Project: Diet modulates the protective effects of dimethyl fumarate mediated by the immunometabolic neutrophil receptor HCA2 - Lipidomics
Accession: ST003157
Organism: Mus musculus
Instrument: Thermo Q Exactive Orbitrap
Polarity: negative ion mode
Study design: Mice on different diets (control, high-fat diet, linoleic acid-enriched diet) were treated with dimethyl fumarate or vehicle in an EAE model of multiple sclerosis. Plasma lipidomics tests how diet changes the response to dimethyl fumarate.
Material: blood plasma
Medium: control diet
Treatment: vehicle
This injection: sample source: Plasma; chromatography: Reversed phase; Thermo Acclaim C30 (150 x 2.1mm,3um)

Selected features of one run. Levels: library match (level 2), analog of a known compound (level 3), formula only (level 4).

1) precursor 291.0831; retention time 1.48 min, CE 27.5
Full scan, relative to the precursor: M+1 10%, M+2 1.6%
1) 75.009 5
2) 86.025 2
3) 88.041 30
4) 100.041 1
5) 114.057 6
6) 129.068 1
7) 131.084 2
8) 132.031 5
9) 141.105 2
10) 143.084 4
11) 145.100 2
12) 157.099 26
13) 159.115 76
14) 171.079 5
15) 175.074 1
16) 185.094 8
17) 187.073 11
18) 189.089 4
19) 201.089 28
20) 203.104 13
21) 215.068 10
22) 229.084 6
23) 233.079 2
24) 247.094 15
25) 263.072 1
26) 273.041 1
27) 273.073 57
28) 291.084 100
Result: C10H16N2O8, seen as [M-H]-. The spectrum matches EDTA, O=C(O)CN(CCN(CC(=O)O)CC(=O)O)CC(=O)O (MSI level 2). Stereochemistry is not determined.
Peak formulas, by exact mass: 75.009 = C2H3O3- | 86.025 = C3H4NO2- | 88.041 = C3H6NO2- | 114.057 = C5H8NO2- | 131.084 = C5H11N2O2- | 132.031 = C4H6NO4- (*N(CC(=O)O)CC(=O)O) | 141.105 = C7H13N2O- | 143.084 = C6H11N2O2- | 145.100 = C6H13N2O2- | 157.099 = C7H13N2O2- | 159.115 = C7H15N2O2- | 171.079 = C7H11N2O3- | 185.094 = C8H13N2O3- | 187.073 = C7H11N2O4- | 189.089 = C7H13N2O4- | 201.089 = C8H13N2O4- (C2H2O4 lost) | 203.104 = C8H15N2O4- (C2O4 lost) | 215.068 = C8H11N2O5- (C2H4O3 lost) | 229.084 = C9H13N2O5- (CH2O3 lost) | 233.079 = C8H13N2O6- (*N(CCN(CC(=O)O)CC(=O)O)CC(=O)O) | 247.094 = C9H15N2O6- (CO2 lost) | 273.073 = C10H13N2O7- (H2O lost) | 291.084 = C10H15N2O8- precursor

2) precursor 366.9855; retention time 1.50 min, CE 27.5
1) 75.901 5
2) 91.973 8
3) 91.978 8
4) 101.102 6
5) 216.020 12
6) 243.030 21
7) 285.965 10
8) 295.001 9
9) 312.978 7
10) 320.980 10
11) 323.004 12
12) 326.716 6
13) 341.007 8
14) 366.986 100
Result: No confident match or formula.

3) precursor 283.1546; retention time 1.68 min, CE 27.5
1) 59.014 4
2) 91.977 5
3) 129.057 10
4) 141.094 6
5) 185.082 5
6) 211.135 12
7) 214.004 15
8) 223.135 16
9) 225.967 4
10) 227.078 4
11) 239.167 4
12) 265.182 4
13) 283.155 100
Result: Ion formula C15H23O5-; adduct and structure open. (p = 0.93).
Peak formulas, by exact mass: 59.014 = C2H3O2- | 129.057 = C6H9O3- | 141.094 = C8H13O2- | 185.082 = C9H13O4- (C6H10O lost) | 211.135 = C12H19O3- (C3H4O2 lost) | 223.135 = C13H19O3- (C2H4O2 lost) | 239.167 = C14H23O3- (CO2 lost) | 283.155 = C15H23O5- precursor

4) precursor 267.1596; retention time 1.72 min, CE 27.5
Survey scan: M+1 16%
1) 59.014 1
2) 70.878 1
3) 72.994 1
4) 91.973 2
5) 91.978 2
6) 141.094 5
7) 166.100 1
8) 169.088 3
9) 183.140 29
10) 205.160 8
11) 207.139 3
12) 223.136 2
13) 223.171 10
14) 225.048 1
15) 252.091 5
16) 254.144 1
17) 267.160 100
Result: Ion formula C15H23O4-; adduct and structure open. (p = 1.00).
Peak formulas, by exact mass: 59.014 = C2H3O2- | 169.088 = C9H13O3- (C6H10O lost) | 183.140 = C11H19O2- (C4H4O2 lost) | 205.160 = C14H21O- (CH2O3 lost) | 207.139 = C13H19O2- (C2H4O2 lost) | 223.136 = C13H19O3- (C2H4O lost) | 223.171 = C14H23O2- (CO2 lost) | 267.160 = C15H23O4- precursor

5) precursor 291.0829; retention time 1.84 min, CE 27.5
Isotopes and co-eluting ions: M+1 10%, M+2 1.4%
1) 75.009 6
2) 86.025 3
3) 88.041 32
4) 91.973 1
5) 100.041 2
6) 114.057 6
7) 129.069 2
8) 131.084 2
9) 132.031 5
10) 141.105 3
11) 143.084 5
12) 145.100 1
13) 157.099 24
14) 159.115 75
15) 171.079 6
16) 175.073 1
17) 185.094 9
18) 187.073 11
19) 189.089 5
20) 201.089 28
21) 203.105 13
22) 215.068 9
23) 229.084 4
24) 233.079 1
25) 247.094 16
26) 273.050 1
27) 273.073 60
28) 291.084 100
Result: Neutral formula C10H16N2O8 ([M-H]-); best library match EDTA, SMILES O=C(O)CN(CCN(CC(=O)O)CC(=O)O)CC(=O)O.
Peak formulas, by exact mass: 75.009 = C2H3O3- | 86.025 = C3H4NO2- | 88.041 = C3H6NO2- | 114.057 = C5H8NO2- | 131.084 = C5H11N2O2- | 132.031 = C4H6NO4- (*N(CC(=O)O)CC(=O)O) | 141.105 = C7H13N2O- | 143.084 = C6H11N2O2- | 145.100 = C6H13N2O2- | 157.099 = C7H13N2O2- | 159.115 = C7H15N2O2- | 171.079 = C7H11N2O3- | 185.094 = C8H13N2O3- | 187.073 = C7H11N2O4- | 189.089 = C7H13N2O4- | 201.089 = C8H13N2O4- (C2H2O4 lost) | 203.105 = C8H15N2O4- (C2O4 lost) | 215.068 = C8H11N2O5- (C2H4O3 lost) | 229.084 = C9H13N2O5- (CH2O3 lost) | 233.079 = C8H13N2O6- (*N(CCN(CC(=O)O)CC(=O)O)CC(=O)O) | 247.094 = C9H15N2O6- (CO2 lost) | 273.073 = C10H13N2O7- (H2O lost) | 291.084 = C10H15N2O8- precursor

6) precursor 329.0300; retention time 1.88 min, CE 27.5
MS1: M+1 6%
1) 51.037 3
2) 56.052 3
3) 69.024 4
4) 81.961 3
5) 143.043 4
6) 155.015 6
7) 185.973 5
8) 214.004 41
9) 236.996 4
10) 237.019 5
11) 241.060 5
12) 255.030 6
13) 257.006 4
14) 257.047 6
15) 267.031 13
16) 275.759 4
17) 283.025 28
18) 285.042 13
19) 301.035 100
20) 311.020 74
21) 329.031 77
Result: Ion formula C16H9O8-; adduct and structure open. (p = 0.98).
Peak formulas, by exact mass: 257.047 = C14H9O5- (C2O3 lost) | 285.042 = C15H9O6- (CO2 lost) | 301.035 = C15H9O7- (CO lost) | 329.031 = C16H9O8- precursor

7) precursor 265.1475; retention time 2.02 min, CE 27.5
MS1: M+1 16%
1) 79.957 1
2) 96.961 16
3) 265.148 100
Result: [M-H]- of C12H26O4S: Dodecyl sulfate, CCCCCCCCCCCCOS(=O)(=O)O, or an isomer much like it. (p = 0.91).
Structure candidates for C12H26O4S [M-H]-, most likely first: Dodecyl sulfate, CCCCCCCCCCCCOS(=O)(=O)O, p=0.91 | other, p=0.09
Peak formulas, by exact mass: 96.961 = HO4S- | 265.148 = C12H25O4S- precursor

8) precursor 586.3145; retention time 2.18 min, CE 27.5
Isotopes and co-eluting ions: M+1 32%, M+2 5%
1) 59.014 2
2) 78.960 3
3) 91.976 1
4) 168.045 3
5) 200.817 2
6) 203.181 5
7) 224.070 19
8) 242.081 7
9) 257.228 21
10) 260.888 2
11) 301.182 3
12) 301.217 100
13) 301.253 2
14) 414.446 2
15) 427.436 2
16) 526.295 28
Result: Fragments are those of a lysophosphatidylcholine. Mass fits LPC 20:5, C28H48NO7P, as [M+HCOO]-. The chain is known only by its carbons and double bonds.
Peak formulas, by exact mass: 203.181 = C15H23- | 224.070 = C7H15NO5P- | 242.081 = C7H17NO6P- | 257.228 = C19H29- | 301.217 = C20H29O2- | 526.295 = C27H45NO7P- (C2H4O2 lost)

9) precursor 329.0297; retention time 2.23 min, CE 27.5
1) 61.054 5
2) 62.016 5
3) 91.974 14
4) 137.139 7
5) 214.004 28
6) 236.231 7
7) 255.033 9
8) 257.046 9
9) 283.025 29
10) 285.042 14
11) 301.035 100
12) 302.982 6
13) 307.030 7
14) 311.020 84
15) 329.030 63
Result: Ion formula C16H9O8-; adduct and structure open. (p = 0.98).
Peak formulas, by exact mass: 257.046 = C14H9O5- (C2O3 lost) | 285.042 = C15H9O6- (CO2 lost) | 301.035 = C15H9O7- (CO lost) | 329.030 = C16H9O8- precursor

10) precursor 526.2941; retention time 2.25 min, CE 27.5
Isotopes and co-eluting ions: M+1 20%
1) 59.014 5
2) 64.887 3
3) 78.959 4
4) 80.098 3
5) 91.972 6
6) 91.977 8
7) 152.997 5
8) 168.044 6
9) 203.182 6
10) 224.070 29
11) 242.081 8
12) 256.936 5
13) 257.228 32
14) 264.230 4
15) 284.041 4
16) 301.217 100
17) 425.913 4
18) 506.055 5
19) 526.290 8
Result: Ion formula C27H45NO7P-; adduct and structure open. (p = 0.99).
Peak formulas, by exact mass: 59.014 = C2H3O2- | 78.959 = O3P- | 152.997 = C3H6O5P- | 168.044 = C4H11NO4P- | 203.182 = C15H23- | 224.070 = C7H15NO5P- | 242.081 = C7H17NO6P- | 257.228 = C19H29- | 301.217 = C20H29O2- | 526.290 = C27H45NO7P- precursor

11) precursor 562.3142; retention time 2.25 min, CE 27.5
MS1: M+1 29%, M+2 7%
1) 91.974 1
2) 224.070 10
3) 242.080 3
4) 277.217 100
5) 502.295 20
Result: LPC 18:3, C26H48NO7P, [M+HCOO]-; lysophosphatidylcholine by its class-specific fragments. The chain is known only by its carbons and double bonds.
Peak formulas, by exact mass: 224.070 = C7H15NO5P- | 277.217 = C18H29O2- | 502.295 = C25H45NO7P- (C2H4O2 lost)

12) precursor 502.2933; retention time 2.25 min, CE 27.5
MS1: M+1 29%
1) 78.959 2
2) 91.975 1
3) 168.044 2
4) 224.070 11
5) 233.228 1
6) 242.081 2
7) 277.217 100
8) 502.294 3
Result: Likely formula C25H46NO7P ([M-H]-, ion C25H45NO7P-). (p = 0.99).
Structure candidates for C25H46NO7P [M-H]-, most likely first: CCC=CCC=CCC=CCCCCCCCC(=O)OCC(O)COP(=O)(O)OCCN(C)C, p=0.43 | other, p=0.57
Peak formulas, by exact mass: 224.070 = C7H15NO5P- | 277.217 = C18H29O2- | 502.294 = C25H45NO7P- precursor

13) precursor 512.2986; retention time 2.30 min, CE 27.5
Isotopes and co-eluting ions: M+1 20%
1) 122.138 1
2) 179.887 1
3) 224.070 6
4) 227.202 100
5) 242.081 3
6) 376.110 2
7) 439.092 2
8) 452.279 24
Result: Lipid: LPC 14:0 (C22H46NO7P, [M+HCOO]-).
Peak formulas, by exact mass: 224.070 = C7H15NO5P- | 227.202 = C14H27O2- | 452.279 = C21H43NO7P- (C2H4O2 lost)

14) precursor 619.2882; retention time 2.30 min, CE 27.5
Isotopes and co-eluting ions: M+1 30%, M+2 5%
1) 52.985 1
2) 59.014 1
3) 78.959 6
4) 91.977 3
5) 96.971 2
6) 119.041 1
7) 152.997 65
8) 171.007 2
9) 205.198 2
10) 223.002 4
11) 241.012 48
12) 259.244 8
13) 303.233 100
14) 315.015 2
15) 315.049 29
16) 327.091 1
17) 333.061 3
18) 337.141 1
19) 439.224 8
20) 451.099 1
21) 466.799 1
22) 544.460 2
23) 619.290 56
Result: Fragments are those of a lysophosphatidylinositol. Mass fits LPI 20:4, C29H49O12P, as [M-H]-.
Peak formulas, by exact mass: 78.959 = O3P- | 152.997 = C3H6O5P- | 241.012 = C6H10O8P- | 259.244 = C19H31- | 303.233 = C20H31O2- | 315.049 = C9H16O10P- | 439.224 = C23H36O6P- | 619.290 = C29H48O12P- precursor

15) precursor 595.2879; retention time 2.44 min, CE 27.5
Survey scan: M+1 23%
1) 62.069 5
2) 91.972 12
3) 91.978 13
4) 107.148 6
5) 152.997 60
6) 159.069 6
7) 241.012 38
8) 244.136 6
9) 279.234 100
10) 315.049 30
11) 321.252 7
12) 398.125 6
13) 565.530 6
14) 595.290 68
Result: lysophosphatidylinositol; LPI 18:2; C27H49O12P; [M-H]-.
Peak formulas, by exact mass: 152.997 = C3H6O5P- | 241.012 = C6H10O8P- | 279.234 = C18H31O2- | 315.049 = C9H16O10P- | 595.290 = C27H48O12P- precursor

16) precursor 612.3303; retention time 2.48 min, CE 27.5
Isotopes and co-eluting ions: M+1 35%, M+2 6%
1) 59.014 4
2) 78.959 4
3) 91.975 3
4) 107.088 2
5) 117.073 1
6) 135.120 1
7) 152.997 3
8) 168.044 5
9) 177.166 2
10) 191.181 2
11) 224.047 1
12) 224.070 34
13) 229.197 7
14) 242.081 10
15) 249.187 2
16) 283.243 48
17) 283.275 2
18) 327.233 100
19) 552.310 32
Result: Fragments are those of a lysophosphatidylcholine. Mass fits LPC 22:6, C30H50NO7P, as [M+HCOO]-.
Peak formulas, by exact mass: 78.959 = O3P- | 168.044 = C4H11NO4P- | 224.070 = C7H15NO5P- | 229.197 = C17H25- | 283.243 = C21H31- | 552.310 = C29H47NO7P- (C2H4O2 lost)

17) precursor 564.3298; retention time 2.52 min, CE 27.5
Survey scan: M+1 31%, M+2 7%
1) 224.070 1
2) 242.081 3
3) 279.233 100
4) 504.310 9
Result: Likely formula C26H50NO7P ([M+HCOO]-, ion C27H51NO9P-). (p = 1.00).
Peak formulas, by exact mass: 279.233 = C18H31O2- | 504.310 = C25H47NO7P- (C2H4O2 lost)

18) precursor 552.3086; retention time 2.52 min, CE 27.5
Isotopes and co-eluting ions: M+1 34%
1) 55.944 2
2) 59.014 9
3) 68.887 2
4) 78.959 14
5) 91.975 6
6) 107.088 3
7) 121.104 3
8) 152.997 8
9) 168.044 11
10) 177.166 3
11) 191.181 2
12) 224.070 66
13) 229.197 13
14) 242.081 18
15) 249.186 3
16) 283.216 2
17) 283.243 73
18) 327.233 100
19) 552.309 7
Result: Ion formula C29H47NO7P-; adduct and structure open. (p = 0.97).
Peak formulas, by exact mass: 59.014 = C2H3O2- | 78.959 = O3P- | 152.997 = C3H6O5P- | 168.044 = C4H11NO4P- | 224.070 = C7H15NO5P- | 229.197 = C17H25- | 242.081 = C7H17NO6P- | 283.243 = C21H31- | 552.309 = C29H47NO7P- precursor

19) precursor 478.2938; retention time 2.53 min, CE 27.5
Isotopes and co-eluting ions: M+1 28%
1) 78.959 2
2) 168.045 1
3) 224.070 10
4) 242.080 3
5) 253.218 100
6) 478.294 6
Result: Likely formula C23H46NO7P ([M-H]-, ion C23H45NO7P-). (p = 0.99).
Structure candidates for C23H46NO7P [M-H]-, most likely first: CCCCCCC=CCCCCCCCC(=O)OCC(O)COP(=O)(O)OCCN(C)C (in silico), p=0.15 | other, p=0.85
Peak formulas, by exact mass: 224.070 = C7H15NO5P- | 253.218 = C16H29O2- | 478.294 = C23H45NO7P- precursor

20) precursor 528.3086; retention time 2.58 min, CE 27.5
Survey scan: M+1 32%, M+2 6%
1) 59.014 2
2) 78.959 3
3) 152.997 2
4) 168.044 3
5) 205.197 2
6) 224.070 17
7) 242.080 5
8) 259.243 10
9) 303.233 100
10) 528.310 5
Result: Ion formula C27H47NO7P-; adduct and structure open. (p = 1.00).
Peak formulas, by exact mass: 224.070 = C7H15NO5P- | 242.080 = C7H17NO6P- | 259.243 = C19H31- | 303.233 = C20H31O2- | 528.310 = C27H47NO7P- precursor

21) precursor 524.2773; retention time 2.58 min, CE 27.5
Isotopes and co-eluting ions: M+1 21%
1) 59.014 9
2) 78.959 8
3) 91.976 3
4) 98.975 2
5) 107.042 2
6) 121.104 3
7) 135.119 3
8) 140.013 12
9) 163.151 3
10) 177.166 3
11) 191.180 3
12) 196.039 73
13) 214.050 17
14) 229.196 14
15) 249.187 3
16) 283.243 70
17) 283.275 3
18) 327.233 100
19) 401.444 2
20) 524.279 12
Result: Fragments are those of a lysophosphatidylethanolamine. Mass fits LPE 22:6, C27H44NO7P, as [M-H]-.
Peak formulas, by exact mass: 59.014 = C2H3O2- | 78.959 = O3P- | 140.013 = C2H7NO4P- | 196.039 = C5H11NO5P- | 214.050 = C5H13NO6P- | 229.196 = C17H25- | 283.243 = C21H31- | 524.279 = C27H43NO7P- precursor

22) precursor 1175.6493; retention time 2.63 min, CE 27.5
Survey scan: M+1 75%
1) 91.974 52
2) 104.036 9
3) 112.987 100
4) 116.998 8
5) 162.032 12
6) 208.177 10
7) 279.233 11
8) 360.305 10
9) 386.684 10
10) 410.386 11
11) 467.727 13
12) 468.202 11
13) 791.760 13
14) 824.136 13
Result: No confident match or formula.
